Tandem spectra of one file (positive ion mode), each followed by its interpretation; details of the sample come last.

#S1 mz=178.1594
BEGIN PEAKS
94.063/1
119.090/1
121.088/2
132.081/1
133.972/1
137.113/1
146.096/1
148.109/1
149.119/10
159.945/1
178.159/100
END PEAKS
C12H20N+; most likely C12H19N as [M+H]+. No structure assigned. (p = 0.93). Retention time: 11.0 min.
Peak assignments: m/z 121.088 C8H11N+•; m/z 149.119 C10H15N+•; m/z 178.159 C12H20N+ (precursor)
Structure candidates, most likely first: triethyl(phenyl)azanium, CC[N+](CC)(CC)c1ccccc1 as [M]+, p=0.14; 5-ethyl-N-methyl-2-propan-2-ylaniline, CCc1ccc(C(C)C)c(NC)c1 as [M+H]+, p=0.09; 4-methyl-2,6-di(propan-2-yl)pyridine, Cc1cc(C(C)C)nc(C(C)C)c1 as [M+H]+, p=0.06; something else, p=0.71

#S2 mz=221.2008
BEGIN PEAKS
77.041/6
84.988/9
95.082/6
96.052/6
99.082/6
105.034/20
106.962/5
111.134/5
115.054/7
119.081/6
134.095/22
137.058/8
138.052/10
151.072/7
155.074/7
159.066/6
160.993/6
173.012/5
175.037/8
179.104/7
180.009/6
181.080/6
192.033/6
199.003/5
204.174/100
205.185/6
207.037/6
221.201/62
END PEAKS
Composition C14H25N2+; not identified further. (p = 0.90). Retention time: 3.7 min.
Peak assignments: m/z 115.054 C9H7+; m/z 204.174 C14H22N+ loss of NH3; m/z 221.201 C14H25N2+ (precursor)

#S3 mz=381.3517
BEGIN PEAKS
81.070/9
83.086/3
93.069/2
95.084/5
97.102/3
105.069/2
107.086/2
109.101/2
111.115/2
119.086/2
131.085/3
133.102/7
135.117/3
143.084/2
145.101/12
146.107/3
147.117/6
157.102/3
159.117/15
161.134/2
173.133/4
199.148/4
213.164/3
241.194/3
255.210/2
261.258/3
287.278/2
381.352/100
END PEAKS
Composition C28H45+; not identified further. Class: Steroids and steroid derivatives. (p = 0.97). Retention time: 8.1 min.
Peak assignments: m/z 81.070 C6H9+; m/z 83.086 C6H11+; m/z 93.069 C7H9+; m/z 95.084 C7H11+; m/z 97.102 C7H13+; m/z 105.069 C8H9+; m/z 107.086 C8H11+; m/z 109.101 C8H13+; m/z 119.086 C9H11+; m/z 131.085 C10H11+; m/z 133.102 C10H13+; m/z 135.117 C10H15+; m/z 145.101 C11H13+; m/z 147.117 C11H15+; m/z 157.102 C12H13+; m/z 159.117 C12H15+; m/z 199.148 C15H19+; m/z 213.164 C16H21+; m/z 241.194 C18H25+; m/z 255.210 C19H27+; m/z 261.258 C19H33+; m/z 381.352 C28H45+ (precursor)

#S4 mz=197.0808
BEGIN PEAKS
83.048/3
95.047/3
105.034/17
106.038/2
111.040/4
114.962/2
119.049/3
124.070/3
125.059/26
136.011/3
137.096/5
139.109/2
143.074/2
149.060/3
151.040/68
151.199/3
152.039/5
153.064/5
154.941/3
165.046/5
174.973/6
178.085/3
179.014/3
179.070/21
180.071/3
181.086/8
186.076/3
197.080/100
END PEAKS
C10H13O4+; most likely C10H12O4 as [M+H]+. No structure assigned. (p = 0.94). Retention time: 2.0 min.
Peak assignments: m/z 83.048 C5H7O+; m/z 105.034 C7H5O+ loss of C3H8O3; m/z 119.049 C8H7O+ loss of C2H6O3; m/z 125.059 C7H9O2+ loss of C3H4O2; m/z 149.060 C9H9O2+ loss of CH4O2; m/z 151.040 C8H7O3+ loss of C2H6O; m/z 179.070 C10H11O3+ loss of H2O; m/z 197.080 C10H13O4+ (precursor)
Structure candidates for C10H12O4 [M+H]+, most likely first: beta-Hydroxypropiovanillone, COc1cc(C(=O)CCO)ccc1O, p=0.34; Ethyl vanillate, CCOC(=O)c1ccc(O)c(OC)c1, p=0.07; 2,4'-dihydroxy-3'-methoxypropiophenone, COc1cc(C(=O)C(C)O)ccc1O, p=0.03; something else, p=0.56

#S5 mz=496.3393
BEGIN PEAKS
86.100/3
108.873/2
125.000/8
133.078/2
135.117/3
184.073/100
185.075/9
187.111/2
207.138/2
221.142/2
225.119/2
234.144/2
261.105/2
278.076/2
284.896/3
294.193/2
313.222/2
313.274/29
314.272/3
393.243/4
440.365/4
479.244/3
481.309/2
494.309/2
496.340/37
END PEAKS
Composition C24H51NO7P+; not identified further. Class: Glycerophospholipids. (p = 1.00). Retention time: 5.7 min.
Peak assignments: m/z 125.000 C2H6O4P+; m/z 184.073 C5H15NO4P+; m/z 313.274 C19H37O3+; m/z 496.340 C24H51NO7P+ (precursor)

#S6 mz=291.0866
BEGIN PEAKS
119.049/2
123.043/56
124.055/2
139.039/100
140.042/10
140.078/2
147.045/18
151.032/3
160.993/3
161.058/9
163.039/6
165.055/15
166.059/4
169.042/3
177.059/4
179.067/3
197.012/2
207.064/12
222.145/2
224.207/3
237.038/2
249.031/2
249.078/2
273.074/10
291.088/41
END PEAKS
Level 3: C15H14O6 | [M+H]+ | epicatechin or isomer | Oc1cc(O)c2c(c1)OC(c1ccc(O)c(O)c1)C(O)C2 Ambiguous: 3`,4,4`,5,7-Pentahydroxyflavan (Oc1cc(O)c2c(c1)OC(c1ccc(O)c(O)c1)CC2O) fits too. (Phenylpropanoids and polyketides > Flavonoids). Retention time: 1.6 min.
Peak assignments: m/z 119.049 C8H7O+; m/z 123.043 C7H7O2+; m/z 139.039 C7H7O3+; m/z 147.045 C9H7O2+; m/z 163.039 C9H7O3+; m/z 165.055 C9H9O3+; m/z 207.064 C11H11O4+ loss of C4H4O2; m/z 273.074 C15H13O5+ loss of H2O; m/z 291.088 C15H15O6+ (precursor)

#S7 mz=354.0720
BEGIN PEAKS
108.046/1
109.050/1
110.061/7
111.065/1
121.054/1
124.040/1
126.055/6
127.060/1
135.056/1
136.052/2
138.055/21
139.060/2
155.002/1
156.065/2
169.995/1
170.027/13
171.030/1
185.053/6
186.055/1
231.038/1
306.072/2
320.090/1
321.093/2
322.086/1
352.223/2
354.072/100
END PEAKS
Tentative: 4'-O-Demethyl pantoprazole sulfide (C15H13F2N3O3S, [M+H]+), c1c(OC(F)F)ccc2nc(SCc3[nH]ccc(=O)c3OC)[nH]c12, or a close isomer. Retention time: 3.2 min.
Peak assignments: m/z 108.046 C3H7FNO2+; m/z 138.055 C7H8NO2+; m/z 185.053 C8H7F2N2O+; m/z 231.038 C12H8FN2S+; m/z 321.093 C15H13F2N3O3+•; m/z 354.072 C15H14F2N3O3S+ (precursor)

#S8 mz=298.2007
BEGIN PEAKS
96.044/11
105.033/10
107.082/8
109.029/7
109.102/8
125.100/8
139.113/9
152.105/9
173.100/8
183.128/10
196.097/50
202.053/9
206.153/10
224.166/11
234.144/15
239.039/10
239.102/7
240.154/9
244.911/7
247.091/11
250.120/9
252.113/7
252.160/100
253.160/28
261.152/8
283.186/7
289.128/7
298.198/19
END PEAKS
Composition C16H28NO4+; not identified further. (p = 0.96). Retention time: 3.8 min.
Peak assignments: m/z 96.044 C5H6NO+; m/z 105.033 C7H5O+; m/z 109.029 C6H5O2+; m/z 196.097 C10H14NO3+; m/z 206.153 C13H20NO+ loss of C3H8O3; m/z 252.160 C14H22NO3+ loss of C2H6O; m/z 298.198 C16H28NO4+ (precursor)

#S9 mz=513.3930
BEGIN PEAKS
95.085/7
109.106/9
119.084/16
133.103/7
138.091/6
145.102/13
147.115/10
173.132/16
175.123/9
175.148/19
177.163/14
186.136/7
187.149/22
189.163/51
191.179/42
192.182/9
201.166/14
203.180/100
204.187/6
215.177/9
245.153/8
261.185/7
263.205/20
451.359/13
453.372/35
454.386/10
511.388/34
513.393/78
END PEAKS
Composition C33H53O4+; not identified further. Class: Prenol lipids. (p = 1.00). Retention time: 7.9 min.
Peak assignments: m/z 95.085 C7H11+; m/z 173.132 C13H17+; m/z 175.148 C13H19+; m/z 177.163 C13H21+; m/z 189.163 C14H21+; m/z 191.179 C14H23+; m/z 203.180 C15H23+; m/z 245.153 C16H21O2+; m/z 261.185 C17H25O2+; m/z 451.359 C31H47O2+ loss of C2H6O2; m/z 453.372 C31H49O2+ loss of C2H4O2

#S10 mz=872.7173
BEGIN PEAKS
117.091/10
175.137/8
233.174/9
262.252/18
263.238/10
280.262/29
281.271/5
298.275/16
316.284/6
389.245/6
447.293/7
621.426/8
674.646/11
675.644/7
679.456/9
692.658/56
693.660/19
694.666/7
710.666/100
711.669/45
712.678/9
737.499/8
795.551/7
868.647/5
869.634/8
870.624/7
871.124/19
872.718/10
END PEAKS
C50H98NO10+; most likely C50H97NO10 as [M+H]+. No structure assigned. Class: Sphingolipids. (p = 0.95). Retention time: 9.2 min.
Peak assignments: m/z 117.091 C6H13O2+; m/z 233.174 C12H25O4+; m/z 262.252 C18H32N+; m/z 263.238 C18H31O+; m/z 280.262 C18H34NO+; m/z 298.275 C18H36NO2+; m/z 316.284 C18H38NO3+; m/z 447.293 C23H43O8+; m/z 674.646 C44H84NO3+; m/z 675.644 C48H83O+; m/z 692.658 C44H86NO4+; m/z 710.666 C44H88NO5+; m/z 712.678 C44H90NO5+; m/z 872.718 C50H98NO10+ (precursor)

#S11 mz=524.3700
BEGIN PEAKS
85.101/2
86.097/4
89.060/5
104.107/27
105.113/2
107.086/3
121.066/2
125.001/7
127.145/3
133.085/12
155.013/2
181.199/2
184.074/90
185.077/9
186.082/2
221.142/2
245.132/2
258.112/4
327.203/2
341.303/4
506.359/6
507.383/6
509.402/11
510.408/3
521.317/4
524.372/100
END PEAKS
lysophosphatidylcholine; LPC 18:0; C26H54NO7P; [M+H]+. Branching and the place of the chain on the backbone are not determined. Retention time: 6.4 min.
Peak assignments: m/z 104.107 C5H14NO+; m/z 184.074 C5H15NO4P+; m/z 341.303 C21H41O3+; m/z 506.359 C26H53NO6P+ loss of H2O; m/z 524.372 C26H55NO7P+ (precursor)

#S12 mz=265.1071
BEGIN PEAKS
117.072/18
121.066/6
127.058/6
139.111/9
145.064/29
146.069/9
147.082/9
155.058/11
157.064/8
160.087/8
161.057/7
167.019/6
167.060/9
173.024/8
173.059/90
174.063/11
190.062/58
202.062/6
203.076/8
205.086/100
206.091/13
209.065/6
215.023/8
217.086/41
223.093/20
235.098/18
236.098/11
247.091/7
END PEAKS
Composition C14H17O5+; not identified further. (p = 1.00). Retention time: 2.9 min.
Peak assignments: m/z 145.064 C10H9O+; m/z 157.064 C11H9O+; m/z 173.059 C11H9O2+ loss of C3H8O3; m/z 190.062 C11H10O3+•; m/z 205.086 C12H13O3+ loss of C2H4O2; m/z 217.086 C13H13O3+ loss of CH4O2
Structure candidates for C14H16O5 [M+H]+, most likely first: COC(=O)C=CC=Cc1cc(OC)c(O)c(OC)c1, p=0.13; something else, p=0.87

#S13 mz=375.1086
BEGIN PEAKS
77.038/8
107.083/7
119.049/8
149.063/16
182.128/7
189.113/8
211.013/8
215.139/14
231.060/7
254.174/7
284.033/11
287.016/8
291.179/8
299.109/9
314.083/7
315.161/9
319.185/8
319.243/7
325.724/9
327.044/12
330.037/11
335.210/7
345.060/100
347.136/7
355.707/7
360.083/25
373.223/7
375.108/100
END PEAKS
C19H19O8+; most likely C19H18O8 as [M+H]+. No structure assigned. Class: Flavonoids. (p = 0.90). Retention time: 3.7 min.
Peak assignments: m/z 77.038 C6H5+; m/z 119.049 C8H7O+; m/z 345.060 C17H13O8+ loss of C2H6; m/z 360.083 C18H16O8+•; m/z 375.108 C19H19O8+ (precursor)

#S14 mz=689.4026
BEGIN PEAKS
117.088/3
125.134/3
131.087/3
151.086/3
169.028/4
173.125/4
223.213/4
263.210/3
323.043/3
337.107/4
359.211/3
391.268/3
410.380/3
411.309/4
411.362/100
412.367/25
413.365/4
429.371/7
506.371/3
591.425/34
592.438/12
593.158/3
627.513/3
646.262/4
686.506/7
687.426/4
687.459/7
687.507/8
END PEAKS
Composition C35H62O11P+; not identified further. (p = 0.90). Retention time: 7.1 min.
Peak assignments: m/z 337.107 C20H17O5+; m/z 411.309 C24H43O5+; m/z 411.362 C29H47O+; m/z 429.371 C29H49O2+; m/z 591.425 C35H59O7+ loss of H3PO4

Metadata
Organism or sample type: Homo sapiens
Mass spectrometer: maXis
Material: feces
Title: Danone fermentation study
